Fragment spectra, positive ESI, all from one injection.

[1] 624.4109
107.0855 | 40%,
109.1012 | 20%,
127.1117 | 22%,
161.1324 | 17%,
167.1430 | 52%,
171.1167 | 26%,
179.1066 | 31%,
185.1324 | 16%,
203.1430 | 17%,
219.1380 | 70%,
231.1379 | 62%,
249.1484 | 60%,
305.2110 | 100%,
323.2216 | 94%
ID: C34H58NO9+; most likely C34H54O9 as [M+NH4]+. No structure assigned. This ion alone may not settle the call. Confidence 0.91. RT 6.2 min.

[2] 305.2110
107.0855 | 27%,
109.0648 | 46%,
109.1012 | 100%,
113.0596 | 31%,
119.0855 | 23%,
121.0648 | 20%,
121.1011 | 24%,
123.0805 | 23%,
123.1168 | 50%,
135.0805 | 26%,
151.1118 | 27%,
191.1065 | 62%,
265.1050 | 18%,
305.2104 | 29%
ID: Fragments: 191.1065 C12H15O2+, 109.1012 C8H13+. Composition C19H29O3+; not identified further. Confidence 1.00. Possibly an in-source product of scan 1. RT 6.2 min.

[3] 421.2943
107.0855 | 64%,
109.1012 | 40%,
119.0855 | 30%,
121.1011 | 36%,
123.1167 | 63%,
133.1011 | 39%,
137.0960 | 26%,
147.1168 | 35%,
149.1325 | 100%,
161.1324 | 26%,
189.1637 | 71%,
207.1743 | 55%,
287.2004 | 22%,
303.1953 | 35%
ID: Main product ions: 207.1743 C14H23O+, 189.1637 C14H21+, 149.1325 C11H17+, 123.1167 C9H15+, 109.1012 C8H13+, 107.0855 C8H11+. Composition C25H41O5+; not identified further. Confidence 0.99. RT 6.5 min.

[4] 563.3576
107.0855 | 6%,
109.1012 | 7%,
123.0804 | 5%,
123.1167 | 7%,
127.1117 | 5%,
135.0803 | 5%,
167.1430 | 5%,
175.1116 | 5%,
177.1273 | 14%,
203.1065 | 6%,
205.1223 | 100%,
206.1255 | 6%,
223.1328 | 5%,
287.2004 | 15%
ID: Fragment formulas: 287.2004 C19H27O2+, 205.1223 C13H17O2+, 177.1273 C12H17O+, 109.1012 C8H13+. Composition C32H51O8+; not identified further. Confidence 0.91. RT 6.6 min.

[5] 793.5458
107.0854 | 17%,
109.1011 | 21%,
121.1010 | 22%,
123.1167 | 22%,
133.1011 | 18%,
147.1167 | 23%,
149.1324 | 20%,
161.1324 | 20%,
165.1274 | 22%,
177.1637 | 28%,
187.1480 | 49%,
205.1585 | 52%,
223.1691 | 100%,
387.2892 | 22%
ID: Main product ions: 223.1691 C14H23O2+, 205.1585 C14H21O+, 187.1480 C14H19+. Composition C45H77O11+; not identified further. Confidence 0.99. RT 6.7 min.

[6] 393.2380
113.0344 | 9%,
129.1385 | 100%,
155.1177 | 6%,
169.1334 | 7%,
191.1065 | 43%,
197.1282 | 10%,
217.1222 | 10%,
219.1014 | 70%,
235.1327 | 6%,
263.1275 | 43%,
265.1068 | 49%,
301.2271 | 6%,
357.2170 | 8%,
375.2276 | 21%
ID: Main product ions: 265.1068 C14H17O5+, 219.1014 C13H15O3+, 129.1385 C7H17N2+. C21H33N2O5+; most likely C21H32N2O5 as [M+H]+. No structure assigned. Confidence 0.86. RT 6.8 min.

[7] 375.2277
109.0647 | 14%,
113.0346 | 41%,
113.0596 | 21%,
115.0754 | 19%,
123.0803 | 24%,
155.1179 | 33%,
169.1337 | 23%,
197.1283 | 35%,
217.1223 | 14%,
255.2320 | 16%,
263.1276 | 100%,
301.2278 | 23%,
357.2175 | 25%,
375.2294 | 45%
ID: Assigned ions: 263.1276 C15H19O4+, 113.0346 C4H5N2O2+. Ion formula probably C21H31N2O4+. Confidence 0.89. RT 6.8 min.

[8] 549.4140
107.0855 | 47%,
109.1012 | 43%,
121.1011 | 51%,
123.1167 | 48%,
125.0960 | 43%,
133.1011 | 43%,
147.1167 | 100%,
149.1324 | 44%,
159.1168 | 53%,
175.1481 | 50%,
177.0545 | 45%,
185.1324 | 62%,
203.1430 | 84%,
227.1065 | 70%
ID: Assigned ions: 227.1065 C15H15O2+, 203.1430 C14H19O+, 147.1167 C11H15+. Composition C33H57O6+; not identified further. Confidence 0.94. RT 6.8 min.

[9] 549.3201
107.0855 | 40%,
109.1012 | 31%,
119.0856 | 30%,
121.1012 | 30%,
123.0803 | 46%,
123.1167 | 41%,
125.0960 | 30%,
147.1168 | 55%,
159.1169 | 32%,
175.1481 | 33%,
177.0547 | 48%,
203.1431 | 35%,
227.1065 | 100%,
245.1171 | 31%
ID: Composition C34H45O6+; not identified further. This ion alone may not settle the call. Confidence 0.95. RT 6.9 min.

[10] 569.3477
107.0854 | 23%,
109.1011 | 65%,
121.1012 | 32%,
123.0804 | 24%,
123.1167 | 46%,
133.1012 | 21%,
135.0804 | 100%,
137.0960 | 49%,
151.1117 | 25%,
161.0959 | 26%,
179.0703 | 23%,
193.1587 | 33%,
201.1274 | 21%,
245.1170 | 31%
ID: Assigned ions: 137.0960 C9H13O+, 135.0804 C9H11O+, 109.1011 C8H13+. Composition C34H49O7+; not identified further. Confidence 1.00. RT 6.9 min.

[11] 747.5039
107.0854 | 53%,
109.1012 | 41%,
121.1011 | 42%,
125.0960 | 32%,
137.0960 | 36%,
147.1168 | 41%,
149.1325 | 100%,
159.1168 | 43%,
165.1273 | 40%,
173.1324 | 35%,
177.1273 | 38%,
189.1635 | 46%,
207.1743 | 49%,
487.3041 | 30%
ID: Fragments: 207.1743 C14H23O+, 149.1325 C11H17+, 107.0854 C8H11+. Composition C43H71O10+; not identified further. Confidence 1.00. RT 7.0 min.

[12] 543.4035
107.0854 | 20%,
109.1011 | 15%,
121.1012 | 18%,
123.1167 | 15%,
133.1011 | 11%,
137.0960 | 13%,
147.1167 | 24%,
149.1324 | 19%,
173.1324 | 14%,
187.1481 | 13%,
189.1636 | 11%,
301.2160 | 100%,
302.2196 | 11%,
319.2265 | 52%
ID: Peaks explained: 319.2265 C20H31O3+, 301.2160 C20H29O2+, 147.1167 C11H15+, 107.0854 C8H11+. Composition C34H55O5+; not identified further. Confidence 0.99. RT 7.1 min.

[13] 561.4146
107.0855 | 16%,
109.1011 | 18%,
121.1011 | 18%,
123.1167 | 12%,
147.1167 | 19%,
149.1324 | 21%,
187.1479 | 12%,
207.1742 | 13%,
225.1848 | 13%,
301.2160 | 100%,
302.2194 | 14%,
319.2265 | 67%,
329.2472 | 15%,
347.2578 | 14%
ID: Assigned ions: 319.2265 C20H31O3+, 301.2160 C20H29O2+. Composition C34H57O6+; not identified further. Confidence 0.98. RT 7.2 min.

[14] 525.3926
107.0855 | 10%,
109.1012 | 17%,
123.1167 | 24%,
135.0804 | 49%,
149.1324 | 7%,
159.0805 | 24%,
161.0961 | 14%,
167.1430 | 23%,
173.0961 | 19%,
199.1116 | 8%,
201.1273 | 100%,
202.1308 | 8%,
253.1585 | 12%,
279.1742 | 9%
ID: Composition C34H53O4+; not identified further. This ion alone may not settle the call. Confidence 0.93. RT 7.2 min.

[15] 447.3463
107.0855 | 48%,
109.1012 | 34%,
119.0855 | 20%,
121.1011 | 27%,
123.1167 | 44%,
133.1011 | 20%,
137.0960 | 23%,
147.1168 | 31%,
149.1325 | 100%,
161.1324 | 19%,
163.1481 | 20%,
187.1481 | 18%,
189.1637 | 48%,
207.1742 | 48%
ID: Main product ions: 207.1742 C14H23O+, 149.1325 C11H17+. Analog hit: Obeticholic acid | CCC1C(O)C2C3CCC(C(C)CCC(=O)O)C3(C)CCC2C2(C)CCC(O)CC12 | [M+H-H2O]+ | delta +44.0262 | +C2H4O. 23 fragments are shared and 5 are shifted. Ion formula C28H47O4+. The formula is firmer than the structure. RT 7.2 min.

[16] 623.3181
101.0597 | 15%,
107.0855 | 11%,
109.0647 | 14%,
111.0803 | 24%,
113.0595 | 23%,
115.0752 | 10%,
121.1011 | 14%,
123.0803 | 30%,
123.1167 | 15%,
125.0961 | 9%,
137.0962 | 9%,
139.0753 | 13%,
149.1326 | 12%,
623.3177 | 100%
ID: C34H48NaO9+; most likely C34H48O9 as [M+Na]+. No structure assigned. This ion alone may not settle the call. Confidence 0.92. RT 7.2 min.

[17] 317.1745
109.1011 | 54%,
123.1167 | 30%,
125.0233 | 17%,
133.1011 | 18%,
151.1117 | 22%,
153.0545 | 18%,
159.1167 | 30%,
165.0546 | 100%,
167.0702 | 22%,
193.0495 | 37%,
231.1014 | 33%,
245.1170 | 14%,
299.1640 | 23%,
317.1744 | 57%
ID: Fragment formulas: 231.1014 C14H15O3+, 193.0495 C10H9O4+, 165.0546 C9H9O3+, 159.1167 C12H15+, 123.1167 C9H15+, 109.1011 C8H13+. Composition C19H25O4+; not identified further. Confidence 1.00. RT 7.3 min.

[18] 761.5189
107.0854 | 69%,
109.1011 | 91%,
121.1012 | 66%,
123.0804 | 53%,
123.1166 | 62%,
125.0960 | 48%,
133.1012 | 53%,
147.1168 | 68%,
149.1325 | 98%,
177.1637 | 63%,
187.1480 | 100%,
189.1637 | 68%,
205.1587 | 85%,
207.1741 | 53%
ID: Assigned ions: 187.1480 C14H19+, 149.1325 C11H17+. C44H73O10+; most likely C44H72O10 as [M+H]+. No structure assigned. Confidence 0.87. RT 7.3 min.

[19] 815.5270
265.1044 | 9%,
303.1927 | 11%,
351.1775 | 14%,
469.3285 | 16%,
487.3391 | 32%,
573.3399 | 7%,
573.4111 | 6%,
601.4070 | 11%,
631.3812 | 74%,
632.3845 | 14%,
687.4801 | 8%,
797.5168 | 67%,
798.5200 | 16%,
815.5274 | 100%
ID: Fragment formulas: 797.5168 C45H74NaO10+, 487.3391 C28H48NaO5+. C45H76NaO11+; most likely C45H76O11 as [M+Na]+. No structure assigned. Confidence 0.99. RT 7.4 min.

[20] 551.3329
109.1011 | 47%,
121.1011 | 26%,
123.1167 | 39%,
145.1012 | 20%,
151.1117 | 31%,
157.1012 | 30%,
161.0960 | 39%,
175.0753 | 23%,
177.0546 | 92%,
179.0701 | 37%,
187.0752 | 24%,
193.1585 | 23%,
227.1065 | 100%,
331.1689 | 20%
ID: Assigned ions: 227.1065 C15H15O2+, 179.0701 C10H11O3+, 177.0546 C10H9O3+, 161.0960 C11H13O+, 123.1167 C9H15+, 109.1011 C8H13+. C34H47O6+; most likely C34H46O6 as [M+H]+. No structure assigned. Confidence 0.95. RT 7.4 min.

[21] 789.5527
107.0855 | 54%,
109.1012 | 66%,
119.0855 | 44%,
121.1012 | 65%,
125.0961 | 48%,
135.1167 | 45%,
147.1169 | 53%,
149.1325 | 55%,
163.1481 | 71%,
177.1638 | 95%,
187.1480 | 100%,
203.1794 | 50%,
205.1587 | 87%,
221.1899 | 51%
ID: Fragment formulas: 187.1480 C14H19+, 177.1638 C13H21+. Level 3: related to the [M+H]+ ion of Oligomycin C, CCC1C=CC=CCC(C)C(O)C(C)C(=O)C(C)C(O)C(C)C(=O)C(C)C(O)C(C)C=CC(=O)OC2C(C)C(CC1)OC1(CCC(C)C(CC(C)O)O1)C2C, with +CH2 (+14.0157 Da). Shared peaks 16, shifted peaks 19. That gives C46H76O10 ([M+H]+). The link is tentative. RT 7.5 min.

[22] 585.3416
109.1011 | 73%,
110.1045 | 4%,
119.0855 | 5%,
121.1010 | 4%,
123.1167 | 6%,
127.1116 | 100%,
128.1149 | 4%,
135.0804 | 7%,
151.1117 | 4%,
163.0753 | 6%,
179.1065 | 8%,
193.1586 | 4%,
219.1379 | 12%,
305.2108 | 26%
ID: Main product ions: 127.1116 C8H15O+, 109.1011 C8H13+. Composition C34H49O8+; not identified further. Likely class: Macrolides and analogues. Confidence 0.99. RT 7.5 min.

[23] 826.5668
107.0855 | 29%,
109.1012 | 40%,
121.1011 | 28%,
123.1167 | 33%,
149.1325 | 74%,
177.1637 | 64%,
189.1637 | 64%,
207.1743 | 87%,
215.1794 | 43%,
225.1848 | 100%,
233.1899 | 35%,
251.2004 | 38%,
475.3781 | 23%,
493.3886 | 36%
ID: Main product ions: 225.1848 C14H25O2+, 207.1743 C14H23O+, 149.1325 C11H17+. C45H80NO12+; most likely C45H76O12 as [M+NH4]+. No structure assigned. Confidence 0.99. RT 7.6 min.

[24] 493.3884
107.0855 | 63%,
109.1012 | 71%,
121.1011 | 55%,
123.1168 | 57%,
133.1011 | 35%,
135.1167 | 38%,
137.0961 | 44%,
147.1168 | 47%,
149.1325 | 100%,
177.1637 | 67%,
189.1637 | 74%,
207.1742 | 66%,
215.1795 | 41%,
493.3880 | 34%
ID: Peaks explained: 189.1637 C14H21+, 177.1637 C13H21+, 149.1325 C11H17+, 109.1012 C8H13+. Composition C30H53O5+; not identified further. Confidence 0.95. Co-elutes with scan 23, which gives this ion as a fragment: possibly formed in the source. RT 7.6 min.

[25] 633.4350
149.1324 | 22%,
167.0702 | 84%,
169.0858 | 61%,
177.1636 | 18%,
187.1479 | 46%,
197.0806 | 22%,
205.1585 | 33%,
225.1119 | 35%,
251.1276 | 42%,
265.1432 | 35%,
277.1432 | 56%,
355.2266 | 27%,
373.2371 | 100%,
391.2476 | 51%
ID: Fragment formulas: 391.2476 C23H35O5+, 373.2371 C23H33O4+, 277.1432 C16H21O4+, 187.1479 C14H19+, 169.0858 C9H13O3+, 167.0702 C9H11O3+. Composition C37H61O8+; not identified further. Confidence 0.95. RT 7.6 min.

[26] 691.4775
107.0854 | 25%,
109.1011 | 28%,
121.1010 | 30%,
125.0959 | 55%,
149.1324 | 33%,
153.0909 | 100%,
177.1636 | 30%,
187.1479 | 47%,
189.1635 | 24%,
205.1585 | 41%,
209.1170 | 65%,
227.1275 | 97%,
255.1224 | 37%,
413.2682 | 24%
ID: Composition C40H67O9+; not identified further. This ion alone may not settle the call. Confidence 0.95. RT 7.6 min.

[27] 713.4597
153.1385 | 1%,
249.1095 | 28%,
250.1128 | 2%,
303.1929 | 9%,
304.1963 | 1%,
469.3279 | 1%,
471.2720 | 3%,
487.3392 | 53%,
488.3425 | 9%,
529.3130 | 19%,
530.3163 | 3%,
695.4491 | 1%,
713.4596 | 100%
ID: C40H66NaO9+; most likely C40H66O9 as [M+Na]+. No structure assigned. This ion alone may not settle the call. Confidence 0.91. RT 7.6 min.

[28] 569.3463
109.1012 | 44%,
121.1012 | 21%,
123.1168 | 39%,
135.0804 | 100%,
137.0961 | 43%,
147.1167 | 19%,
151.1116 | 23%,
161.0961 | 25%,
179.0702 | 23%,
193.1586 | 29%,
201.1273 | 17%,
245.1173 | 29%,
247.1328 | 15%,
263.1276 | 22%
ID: Composition C34H49O7+; not identified further. Confidence 1.00. RT 7.6 min.

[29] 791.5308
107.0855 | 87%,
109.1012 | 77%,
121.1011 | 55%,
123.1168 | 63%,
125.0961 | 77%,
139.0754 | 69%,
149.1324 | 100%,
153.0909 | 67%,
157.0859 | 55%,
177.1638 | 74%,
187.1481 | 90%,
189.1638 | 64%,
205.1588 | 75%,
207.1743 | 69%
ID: Main product ions: 205.1588 C14H21O+, 187.1481 C14H19+, 149.1324 C11H17+, 125.0961 C8H13O+, 109.1012 C8H13+, 107.0855 C8H11+. [M+H]+ of C45H74O11: oligomycin A, CCC1C=CC=CCC(C)C(O)C(C)(O)C(=O)C(C)C(O)C(C)C(=O)C(C)C(O)C(C)C=CC(=O)OC2C(C)C(CC1)OC1(CCC(C)C(CC(C)O)O1)C2C, or an isomer much like it. Confidence 0.95. RT 7.6 min.
Structure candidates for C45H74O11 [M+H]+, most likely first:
oligomycin A, CCC1C=CC=CCC(C)C(O)C(C)(O)C(=O)C(C)C(O)C(C)C(=O)C(C)C(O)C(C)C=CC(=O)OC2C(C)C(CC1)OC1(CCC(C)C(CC(C)O)O1)C2C 11%
something else 89%

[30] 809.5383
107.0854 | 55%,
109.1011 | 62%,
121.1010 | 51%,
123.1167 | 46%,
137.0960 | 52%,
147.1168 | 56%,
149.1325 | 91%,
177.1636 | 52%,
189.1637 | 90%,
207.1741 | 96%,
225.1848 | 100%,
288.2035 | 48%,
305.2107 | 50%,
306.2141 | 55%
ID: Assigned ions: 225.1848 C14H25O2+, 207.1741 C14H23O+, 189.1637 C14H21+, 149.1325 C11H17+, 147.1168 C11H15+, 109.1011 C8H13+. C45H77O12+; most likely C45H76O12 as [M+H]+. No structure assigned. Confidence 0.97. RT 7.7 min.

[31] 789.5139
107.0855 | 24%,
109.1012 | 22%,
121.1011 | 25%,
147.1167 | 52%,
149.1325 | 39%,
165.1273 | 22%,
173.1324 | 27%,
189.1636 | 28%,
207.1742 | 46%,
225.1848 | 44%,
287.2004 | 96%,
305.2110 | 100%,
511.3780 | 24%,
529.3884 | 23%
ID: Fragment formulas: 305.2110 C19H29O3+, 287.2004 C19H27O2+. C45H73O11+; most likely C45H72O11 as [M+H]+. No structure assigned. Confidence 0.98. RT 7.7 min.

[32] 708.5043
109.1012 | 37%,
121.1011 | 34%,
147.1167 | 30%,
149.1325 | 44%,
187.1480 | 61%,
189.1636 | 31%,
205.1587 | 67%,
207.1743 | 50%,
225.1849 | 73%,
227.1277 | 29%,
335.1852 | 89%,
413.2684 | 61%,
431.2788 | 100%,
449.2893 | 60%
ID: Peaks explained: 431.2788 C26H39O5+, 335.1852 C19H27O5+. C40H70NO9+; most likely C40H66O9 as [M+NH4]+. No structure assigned. Confidence 0.97. RT 7.7 min.

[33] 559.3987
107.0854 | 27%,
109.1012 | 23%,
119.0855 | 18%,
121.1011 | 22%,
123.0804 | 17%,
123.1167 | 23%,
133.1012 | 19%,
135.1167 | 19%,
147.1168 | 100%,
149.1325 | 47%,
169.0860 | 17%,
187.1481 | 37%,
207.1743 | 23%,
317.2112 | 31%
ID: Main product ions: 317.2112 C20H29O3+, 187.1481 C14H19+, 149.1325 C11H17+, 147.1168 C11H15+. Composition C34H55O6+; not identified further. Confidence 0.97. RT 7.7 min.

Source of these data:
Organism: Streptomyces sp.
Mass spectrometer: Q Exactive
Study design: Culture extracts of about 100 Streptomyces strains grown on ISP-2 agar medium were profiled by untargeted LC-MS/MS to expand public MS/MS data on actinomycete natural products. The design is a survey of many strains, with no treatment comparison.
Extract: methanol
Time: 14 days
Material: culture extract
Method: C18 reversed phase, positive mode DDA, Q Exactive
Medium: ISP-2 agar
Project: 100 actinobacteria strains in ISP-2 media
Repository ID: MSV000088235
